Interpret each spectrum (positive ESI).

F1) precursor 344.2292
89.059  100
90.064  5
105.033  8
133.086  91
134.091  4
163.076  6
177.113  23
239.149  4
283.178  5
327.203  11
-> [M+NH4]+ of C14H30O8: heptaethylene glycol, OCCOCCOCCOCCOCCOCCOCCO. Class: Organooxygen compounds. (p = 0.94). RT = 2.6 min.
Ranked candidates for C14H30O8 [M+NH4]+: heptaethylene glycol, OCCOCCOCCOCCOCCOCCOCCO, p=94% | none of these, p=6%

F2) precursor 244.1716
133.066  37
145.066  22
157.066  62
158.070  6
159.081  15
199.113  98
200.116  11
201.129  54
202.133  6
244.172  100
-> Norlevorphanol, C16H21NO, [M+H]+, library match (level 2). SMILES Oc1ccc2c(c1)C13CCCCC1C(C2)NCC3. RT = 3.0 min

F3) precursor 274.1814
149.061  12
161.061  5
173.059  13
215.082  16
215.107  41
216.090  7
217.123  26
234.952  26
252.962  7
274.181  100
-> Ion formula C17H24NO2+; adduct and structure open. Class: Morphinans. (p = 0.95). RT = 2.7 min

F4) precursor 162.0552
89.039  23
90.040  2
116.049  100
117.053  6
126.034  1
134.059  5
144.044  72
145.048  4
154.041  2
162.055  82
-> Ion formula C9H8NO2+; adduct and structure open. (p = 1.00). RT = 2.5 min

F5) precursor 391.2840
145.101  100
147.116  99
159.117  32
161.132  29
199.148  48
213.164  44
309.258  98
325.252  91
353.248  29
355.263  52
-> C24H38O4, [M+H]+: 12-Ketolithocholic acid or an isomer (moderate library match). CC(CCC(=O)O)C1CCC2C3CCC4CC(O)CCC4(C)C3CC(=O)C12C. RT = 5.7 min

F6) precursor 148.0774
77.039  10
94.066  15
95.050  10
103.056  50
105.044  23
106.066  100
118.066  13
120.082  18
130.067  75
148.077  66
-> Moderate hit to Indole-3-carbinol, OCc1c[nH]c2ccccc12; C9H9NO as [M+H]+. The formula is firmer than the structure. RT = 3.2 min

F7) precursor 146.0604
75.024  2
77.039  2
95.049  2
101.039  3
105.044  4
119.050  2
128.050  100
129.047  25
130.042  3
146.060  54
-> Ion formula C9H8NO+; adduct and structure open. Class: Isoquinolines and derivatives. (p = 1.00). RT = 2.9 min

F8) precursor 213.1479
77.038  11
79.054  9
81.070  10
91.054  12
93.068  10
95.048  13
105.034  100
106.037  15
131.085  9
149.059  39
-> Ion formula C12H21O3+; adduct and structure open. (p = 0.99). RT = 4.6 min

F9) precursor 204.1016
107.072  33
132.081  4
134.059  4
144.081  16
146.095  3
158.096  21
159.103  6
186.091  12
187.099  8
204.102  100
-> Ion formula C12H14NO2+; adduct and structure open. (p = 0.99). RT = 0.4 min.
Ranked candidates for C12H13NO2 [M+H]+: Cc1ccc(Cc2ccc(CO)o2)cn1 (in silico), p=11% | none of these, p=89%

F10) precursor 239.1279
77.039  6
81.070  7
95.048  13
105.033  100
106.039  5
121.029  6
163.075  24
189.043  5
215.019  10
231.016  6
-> Ion C13H19O4+, likely [M+H]+ of C13H18O4; structure open. (p = 0.96). RT = 5.8 min.
Ranked candidates for C13H18O4 [M+H]+: 1-(2-hydroxypropoxy)propan-2-yl benzoate, CC(O)COCC(C)OC(=O)c1ccccc1, p=12% | 3-(3-hydroxypropoxy)propyl benzoate, O=C(OCCCOCCCO)c1ccccc1, p=9% | 2-(2-hydroxypropoxy)propyl benzoate, CC(O)COC(C)COC(=O)c1ccccc1, p=8% | 1-(1-hydroxypropan-2-yloxy)propan-2-yl benzoate, CC(CO)OCC(C)OC(=O)c1ccccc1, p=5% | 2-(1-hydroxypropan-2-yloxy)propyl benzoate, CC(CO)OC(C)COC(=O)c1ccccc1, p=4% | none of these, p=62%

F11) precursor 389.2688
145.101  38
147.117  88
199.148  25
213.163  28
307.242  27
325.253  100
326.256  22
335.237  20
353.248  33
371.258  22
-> Ion formula C24H37O4+; adduct and structure open. Class: Steroids and steroid derivatives. (p = 1.00). RT = 5.7 min

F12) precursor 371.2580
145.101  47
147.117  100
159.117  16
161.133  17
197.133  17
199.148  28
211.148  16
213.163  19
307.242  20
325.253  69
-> Ion formula C24H35O3+; adduct and structure open. (p = 1.00). RT = 5.7 min

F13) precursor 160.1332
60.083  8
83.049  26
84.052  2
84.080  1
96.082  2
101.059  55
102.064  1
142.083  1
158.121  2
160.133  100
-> Ion formula C8H18NO2+; adduct and structure open. (p = 1.00). RT = 0.3 min

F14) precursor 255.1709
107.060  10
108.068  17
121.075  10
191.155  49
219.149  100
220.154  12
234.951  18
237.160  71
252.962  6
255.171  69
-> Ion C13H23N2O3+, likely [M+H]+ of C13H22N2O3; structure open. (p = 0.98). RT = 2.5 min

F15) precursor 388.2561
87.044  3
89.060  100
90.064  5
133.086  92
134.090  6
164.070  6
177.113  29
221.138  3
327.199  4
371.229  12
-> [M+NH4]+ of C16H34O9: Octaethylene glycol, OCCOCCOCCOCCOCCOCCOCCOCCO. Class: Organooxygen compounds. (p = 0.92). RT = 2.8 min.
Ranked candidates for C16H34O9 [M+NH4]+: Octaethylene glycol, OCCOCCOCCOCCOCCOCCOCCOCCO, p=92% | none of these, p=8%

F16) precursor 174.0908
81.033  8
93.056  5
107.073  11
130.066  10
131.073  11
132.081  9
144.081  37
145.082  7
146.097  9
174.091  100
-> Ion formula C11H12NO+; adduct and structure open. (p = 0.99). RT = 0.6 min

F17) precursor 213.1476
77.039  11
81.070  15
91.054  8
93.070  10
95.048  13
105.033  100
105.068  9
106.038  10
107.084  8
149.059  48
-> Ion formula C12H21O3+; adduct and structure open. (p = 0.99). RT = 4.7 min

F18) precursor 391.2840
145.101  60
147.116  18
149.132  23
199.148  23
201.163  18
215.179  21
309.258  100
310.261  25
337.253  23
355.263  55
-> Putatively 12-Ketolithocholic acid (C24H38O4, [M+H]+): C1(=O)CC2C(CCC3CC(O)CCC32C)C2CCC(C(C)CCC(=O)O)C12C. RT = 5.6 min

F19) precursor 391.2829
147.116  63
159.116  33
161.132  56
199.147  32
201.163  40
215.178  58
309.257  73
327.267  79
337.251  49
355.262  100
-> [M+H]+, C24H38O4, CC(CCC(=O)O)C1CCC2C3CCC4CC(O)CCC4(C)C3CC(=O)C12C, 12-Ketolithocholic acid [level 2]. RT = 5.4 min

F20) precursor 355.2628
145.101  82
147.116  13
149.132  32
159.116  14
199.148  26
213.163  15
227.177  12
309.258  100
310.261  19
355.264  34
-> Ion formula C24H35O2+; adduct and structure open. Possibly formed in the source. (p = 1.00). RT = 5.7 min

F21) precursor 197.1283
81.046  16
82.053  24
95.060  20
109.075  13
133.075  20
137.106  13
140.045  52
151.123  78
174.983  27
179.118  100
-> Ion C10H17N2O2+, likely [M+H]+ of C10H16N2O2; structure open. (p = 0.94). RT = 0.9 min.
Ranked candidates for C10H16N2O2 [M+H]+: 7-(1H-imidazol-2-yl)heptanoic acid, O=C(O)CCCCCCc1ncc[nH]1, p=15% | 7-(1H-imidazol-5-yl)heptanoic acid, O=C(O)CCCCCCc1cnc[nH]1, p=8% | none of these, p=77%

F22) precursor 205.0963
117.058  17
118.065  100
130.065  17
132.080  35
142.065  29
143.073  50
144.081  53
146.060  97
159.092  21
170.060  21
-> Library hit: Tryptophan; C11H12N2O2; [M+H]+; NC(Cc1c[nH]c2ccccc12)C(=O)O. RT = 1.0 min

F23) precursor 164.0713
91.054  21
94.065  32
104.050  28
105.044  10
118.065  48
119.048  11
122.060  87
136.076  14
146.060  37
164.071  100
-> Ion formula C9H10NO2+; adduct and structure open. (p = 1.00). RT = 2.8 min

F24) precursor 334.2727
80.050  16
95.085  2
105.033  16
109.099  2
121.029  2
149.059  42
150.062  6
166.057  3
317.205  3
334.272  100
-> Ion formula C21H36NO2+; adduct and structure open. (p = 1.00). RT = 5.2 min.
Ranked candidates for C21H36NO2 [M]+: 16-pyridin-1-ium-1-ylhexadecanoic acid, O=C(O)CCCCCCCCCCCCCCC[n+]1ccccc1, p=24% | none of these, p=76%

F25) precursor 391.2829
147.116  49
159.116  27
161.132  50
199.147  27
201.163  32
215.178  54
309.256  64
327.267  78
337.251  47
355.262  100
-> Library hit: 12-Ketolithocholic acid; C24H38O4; [M+H]+; CC(CCC(=O)O)C1CCC2C3CCC4CC(O)CCC4(C)C3CC(=O)C12C. RT = 5.4 min

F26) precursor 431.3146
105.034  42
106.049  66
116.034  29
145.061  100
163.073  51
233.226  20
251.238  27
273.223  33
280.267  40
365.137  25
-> Ion C22H43N2O6+, likely [M+H]+ of C22H42N2O6; structure open. Class: Carboxylic acids and derivatives. (p = 0.91). RT = 6.5 min.
Ranked candidates for C22H42N2O6 [M+H]+: N-3-hydroxy-13-methyl-hexadecanoyl glycyl-serine, CC(C)CCCCCCCCCCCC(O)CC(=O)NCC(=O)NC(CO)C(=O)O, p=30% | CCCC(C)CCCCCCCCCC(O)CC(=O)NCC(=O)NC(CO)C(=O)O, p=6% | none of these, p=64%

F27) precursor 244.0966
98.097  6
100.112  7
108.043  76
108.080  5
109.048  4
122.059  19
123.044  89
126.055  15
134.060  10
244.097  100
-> Ion C14H14NO3+, likely [M+H]+ of C14H13NO3; structure open. (p = 0.79). RT = 0.7 min

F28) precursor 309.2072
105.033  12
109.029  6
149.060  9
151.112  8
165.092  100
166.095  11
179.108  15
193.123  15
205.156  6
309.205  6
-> Ion C18H29O4+, likely [M+H]+ of C18H28O4; structure open. (p = 0.94). RT = 6.4 min

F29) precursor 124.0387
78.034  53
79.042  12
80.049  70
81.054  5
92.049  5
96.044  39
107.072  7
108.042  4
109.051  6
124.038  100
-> Putatively nicotinic acid (C6H5NO2, [M+H]+): O=C(O)c1cccnc1 The spectrum does not separate it from Isonicotinic acid (O=C(O)c1ccncc1). RT = 0.3 min

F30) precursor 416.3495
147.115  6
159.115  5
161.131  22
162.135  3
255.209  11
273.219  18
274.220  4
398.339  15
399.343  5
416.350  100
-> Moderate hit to Tomatidine, C12(C)CCC(O)CC1CCC1C2CCC2(C)C1CC1OC3(CCC(C)CN3)C(C)C12; C27H45NO2 as [M+H]+. The formula is firmer than the structure. RT = 5.0 min

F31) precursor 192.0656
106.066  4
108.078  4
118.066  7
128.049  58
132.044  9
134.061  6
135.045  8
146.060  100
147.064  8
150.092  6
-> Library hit: (2-oxo-2,3-dihydro-1H-indol-3-yl)acetic acid; C10H9NO3; [M+H]+; O=C(O)CC1C(=O)Nc2ccccc21. Alternative with the same formula: 2-oxo-1,2,3,4-tetrahydroquinoline-4-carboxylic acid (O=C1CC(C(=O)O)c2ccccc2N1). RT = 2.4 min

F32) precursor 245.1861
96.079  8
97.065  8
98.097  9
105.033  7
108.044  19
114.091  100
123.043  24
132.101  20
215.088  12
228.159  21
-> Ion C12H25N2O3+, likely [M+H]+ of C12H24N2O3; structure open. (p = 0.98). RT = 0.8 min.
Ranked candidates for C12H24N2O3 [M+H]+: N-(6-aminohexanoyl)-6-aminohexanoic acid, NCCCCCC(=O)NCCCCCC(=O)O, p=45% | 2-(6-aminohexanoylamino)-4-methylpentanoic acid, CC(C)CC(NC(=O)CCCCCN)C(=O)O, p=5% | none of these, p=50%

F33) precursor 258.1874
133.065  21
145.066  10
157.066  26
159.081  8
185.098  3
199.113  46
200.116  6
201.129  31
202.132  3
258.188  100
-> Ion formula C17H24NO+; adduct and structure open. (p = 1.00). RT = 3.0 min

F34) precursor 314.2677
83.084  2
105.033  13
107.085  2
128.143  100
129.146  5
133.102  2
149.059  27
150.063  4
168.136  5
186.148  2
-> Ion formula C18H36NO3+; adduct and structure open. (p = 0.99). RT = 4.7 min

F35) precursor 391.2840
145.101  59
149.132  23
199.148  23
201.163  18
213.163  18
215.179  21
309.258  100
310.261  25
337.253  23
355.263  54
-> Neutral formula C24H38O4 ([M+H]+); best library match 12-Ketolithocholic acid, SMILES CC(CCC(=O)O)C1CCC2C3CCC4CC(O)CCC4(C)C3CC(=O)C12C. RT = 5.6 min

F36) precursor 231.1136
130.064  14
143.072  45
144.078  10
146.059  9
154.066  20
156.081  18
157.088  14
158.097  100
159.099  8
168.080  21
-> Formula C13H14N2O2, ion [M+H]+. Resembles Tetrahydroharman-3-carboxylic acid (CC1NC(C(=O)O)Cc2c1[nH]c1ccccc21) but not peak for peak; possibly an isomer. RT = 2.4 min

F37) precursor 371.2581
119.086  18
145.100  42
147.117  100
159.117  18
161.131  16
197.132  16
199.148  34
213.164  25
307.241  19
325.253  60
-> Ion formula C24H35O3+; adduct and structure open. (p = 1.00). RT = 5.7 min

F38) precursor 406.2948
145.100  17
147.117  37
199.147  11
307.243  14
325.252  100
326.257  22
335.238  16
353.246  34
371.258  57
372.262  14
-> Ion C24H40NO4+, likely [M+NH4]+ of C24H36O4; structure open. Class: Steroids and steroid derivatives. (p = 0.97). RT = 5.7 min.
Ranked candidates for C24H36O4 [M+NH4]+: 3,12-Diketocholanic acid, CC(CCC(=O)O)C1CCC2C3CCC4CC(=O)CCC4(C)C3CC(=O)C12C, p=45% | 3,7-Diketocholanic acid, CC(CCC(=O)O)C1CCC2C3C(=O)CC4CC(=O)CCC4(C)C3CCC12C, p=7% | none of these, p=48%

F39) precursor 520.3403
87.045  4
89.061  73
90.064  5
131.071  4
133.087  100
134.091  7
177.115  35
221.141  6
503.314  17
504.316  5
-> Ion formula C22H50NO12+; adduct and structure open. (p = 0.97). RT = 3.2 min

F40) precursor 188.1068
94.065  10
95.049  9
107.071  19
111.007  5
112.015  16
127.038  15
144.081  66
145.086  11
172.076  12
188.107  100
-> Ion formula C12H14NO+; adduct and structure open. (p = 0.95). RT = 1.7 min

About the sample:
Source: Homo sapiens
MS platform: impact
Preparation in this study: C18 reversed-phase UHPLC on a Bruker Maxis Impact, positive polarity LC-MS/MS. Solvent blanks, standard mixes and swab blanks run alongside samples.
Material: Urine
Method: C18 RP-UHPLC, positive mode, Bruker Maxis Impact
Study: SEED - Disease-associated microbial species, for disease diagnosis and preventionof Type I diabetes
